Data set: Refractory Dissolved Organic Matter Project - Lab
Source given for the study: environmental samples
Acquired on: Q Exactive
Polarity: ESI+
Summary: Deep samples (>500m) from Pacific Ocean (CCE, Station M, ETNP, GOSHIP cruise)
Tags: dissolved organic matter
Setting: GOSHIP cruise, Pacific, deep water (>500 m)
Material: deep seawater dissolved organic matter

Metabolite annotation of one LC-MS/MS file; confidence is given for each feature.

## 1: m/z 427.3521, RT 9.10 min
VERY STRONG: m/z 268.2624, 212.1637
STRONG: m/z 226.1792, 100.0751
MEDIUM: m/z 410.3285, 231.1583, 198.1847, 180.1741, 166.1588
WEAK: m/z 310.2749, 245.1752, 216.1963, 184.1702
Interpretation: Ion formula probably C24H47N2O4+. Confidence 0.81.
Assigned peaks: 100.0751 C5H10NO+; 166.1588 C11H20N+; 180.1741 C12H22N+; 198.1847 C12H24NO+; 212.1637 C12H22NO2+; 226.1792 C13H24NO2+; 231.1583 C12H23O4+; 268.2624 C17H34NO+

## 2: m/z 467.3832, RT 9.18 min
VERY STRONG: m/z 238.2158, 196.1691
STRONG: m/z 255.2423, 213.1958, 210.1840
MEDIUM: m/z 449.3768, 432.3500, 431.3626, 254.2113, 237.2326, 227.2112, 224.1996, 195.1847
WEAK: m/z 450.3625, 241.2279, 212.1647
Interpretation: Composition C27H51N2O4+; not identified further. Confidence 0.94.
Assigned peaks: 195.1847 C12H23N2+; 196.1691 C12H22NO+; 210.1840 C13H24NO+; 213.1958 C12H25N2O+; 224.1996 C14H26NO+; 227.2112 C13H27N2O+; 238.2158 C15H28NO+; 255.2423 C15H31N2O+; 431.3626 C27H47N2O2+ (loss of 2 H2O)

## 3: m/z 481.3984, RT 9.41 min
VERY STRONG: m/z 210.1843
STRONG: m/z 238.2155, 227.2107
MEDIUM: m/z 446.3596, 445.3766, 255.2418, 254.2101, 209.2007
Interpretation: Composition C28H53N2O4+; not identified further. Confidence 0.99.
Assigned peaks: 209.2007 C13H25N2+; 210.1843 C13H24NO+; 227.2107 C13H27N2O+; 238.2155 C15H28NO+; 254.2101 C15H28NO2+; 255.2418 C15H31N2O+; 445.3766 C28H49N2O2+ (loss of 2 H2O); 446.3596 C28H48NO3+ (loss of H2O + NH3)

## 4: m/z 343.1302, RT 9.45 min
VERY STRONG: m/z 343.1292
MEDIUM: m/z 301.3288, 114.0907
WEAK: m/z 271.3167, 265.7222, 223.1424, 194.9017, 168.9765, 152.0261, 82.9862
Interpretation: Unknown.

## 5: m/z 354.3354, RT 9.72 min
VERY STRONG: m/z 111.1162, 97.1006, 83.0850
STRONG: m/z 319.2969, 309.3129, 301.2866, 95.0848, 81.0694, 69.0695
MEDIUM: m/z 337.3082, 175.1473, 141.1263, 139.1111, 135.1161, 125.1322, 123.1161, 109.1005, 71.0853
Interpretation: Composition C22H44NO2+; not identified further. Confidence 0.96.
Assigned peaks: 69.0695 C5H9+; 71.0853 C5H11+; 81.0694 C6H9+; 83.0850 C6H11+; 95.0848 C7H11+; 97.1006 C7H13+; 109.1005 C8H13+; 111.1162 C8H15+; 123.1161 C9H15+; 125.1322 C9H17+; 135.1161 C10H15+; 139.1111 C9H15O+; 141.1263 C9H17O+; 175.1473 C13H19+; 301.2866 C22H37+ (loss of 2 H2O + NH3); 309.3129 C21H41O+ (loss of CH3NO); 319.2969 C22H39O+ (loss of H2O + NH3); 337.3082 C22H41O2+ (loss of NH3)
